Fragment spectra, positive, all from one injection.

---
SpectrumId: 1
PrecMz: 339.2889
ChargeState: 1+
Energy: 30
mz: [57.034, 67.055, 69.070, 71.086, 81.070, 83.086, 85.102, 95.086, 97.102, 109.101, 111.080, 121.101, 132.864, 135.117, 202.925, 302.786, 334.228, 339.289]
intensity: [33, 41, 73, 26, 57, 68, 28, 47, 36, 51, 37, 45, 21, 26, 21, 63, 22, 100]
ion: ["C3H5O+", "C5H7+", "C5H9+", "C5H11+", "C6H9+", "C6H11+", "C6H13+", "C7H11+", "C7H13+", "C8H13+", "C7H11O+", "C9H13+", null, "C10H15+", null, null, null, "precursor"]
-> Composition C21H39O3+; not identified further. Class: Glycerolipids. May be an in-source fragment. Confidence 1.00. tR 585 s.

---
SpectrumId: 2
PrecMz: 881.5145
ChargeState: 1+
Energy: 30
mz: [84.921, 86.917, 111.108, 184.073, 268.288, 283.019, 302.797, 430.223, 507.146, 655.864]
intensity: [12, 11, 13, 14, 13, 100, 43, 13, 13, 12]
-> No annotation. tR 584 s.

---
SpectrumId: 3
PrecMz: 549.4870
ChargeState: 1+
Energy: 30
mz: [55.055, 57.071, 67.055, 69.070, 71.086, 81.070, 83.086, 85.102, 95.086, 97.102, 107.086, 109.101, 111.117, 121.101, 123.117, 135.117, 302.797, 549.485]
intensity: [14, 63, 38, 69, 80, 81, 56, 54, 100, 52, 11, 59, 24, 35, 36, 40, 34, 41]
ion: ["C4H7+", "C4H9+", "C5H7+", "C5H9+", "C5H11+", "C6H9+", "C6H11+", "C6H13+", "C7H11+", "C7H13+", "C8H11+", "C8H13+", "C8H15+", "C9H13+", "C9H15+", "C10H15+", null, "precursor"]
-> Composition C35H65O4+; not identified further. Class: Glycerolipids. Confidence 1.00. tR 594 s.

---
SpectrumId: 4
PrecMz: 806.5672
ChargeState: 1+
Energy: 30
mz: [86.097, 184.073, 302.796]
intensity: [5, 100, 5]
ion: ["C5H12N+", "C5H15NO4P+", null]
-> Level 3: PC 38:6 | C46H80NO8P | [M+H]+. Only the total of carbons and double bonds is known. tR 588 s.

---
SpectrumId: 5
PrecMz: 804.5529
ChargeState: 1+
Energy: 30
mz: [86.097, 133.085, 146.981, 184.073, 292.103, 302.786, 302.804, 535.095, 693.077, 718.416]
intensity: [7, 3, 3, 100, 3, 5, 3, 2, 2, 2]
ion: ["C5H12N+", null, null, "C5H15NO4P+", null, null, null, null, null, null]
-> Lipid PC 38:7 (C46H78NO8P, [M+H]+); chains and positions are not fixed. Confidence 0.96. tR 588 s.

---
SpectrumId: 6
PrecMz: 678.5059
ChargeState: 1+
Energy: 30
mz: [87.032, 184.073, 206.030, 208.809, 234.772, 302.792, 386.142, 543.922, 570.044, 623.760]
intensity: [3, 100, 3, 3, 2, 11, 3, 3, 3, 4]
ion: [null, "C5H15NO4P+", null, null, null, null, null, null, null, null]
-> [M+H]+ of PC 28:0, C36H72NO8P (rule-based lipid annotation). tR 593 s.

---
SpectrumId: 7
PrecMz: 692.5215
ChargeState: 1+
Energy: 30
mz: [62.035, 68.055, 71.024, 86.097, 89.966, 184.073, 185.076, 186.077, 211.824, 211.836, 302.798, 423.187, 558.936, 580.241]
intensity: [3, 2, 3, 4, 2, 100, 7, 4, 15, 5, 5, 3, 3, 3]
ion: [null, null, null, null, null, "C5H15NO4P+", null, null, null, null, null, null, null, null]
-> phosphatidylcholine; PC 29:0; C37H74NO8P; [M+H]+. Sum composition; the individual chains are not resolved. tR 586 s.

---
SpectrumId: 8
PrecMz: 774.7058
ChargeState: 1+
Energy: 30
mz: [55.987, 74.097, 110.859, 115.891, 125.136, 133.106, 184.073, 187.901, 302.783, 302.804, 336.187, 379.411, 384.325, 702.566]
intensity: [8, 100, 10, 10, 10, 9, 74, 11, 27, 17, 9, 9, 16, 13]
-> No confident match or formula. tR 588 s.

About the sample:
Mass spectrometer: Thermo Q Exactive HF-X Orbitrap
Run type: pooled QC
Method: data-dependent MS2, positive mode
Sample: chromatography: Reversed phase; Thermo Accucore C30 (150 x 2.1mm,2.6um); material: Hep3B Cells
Title: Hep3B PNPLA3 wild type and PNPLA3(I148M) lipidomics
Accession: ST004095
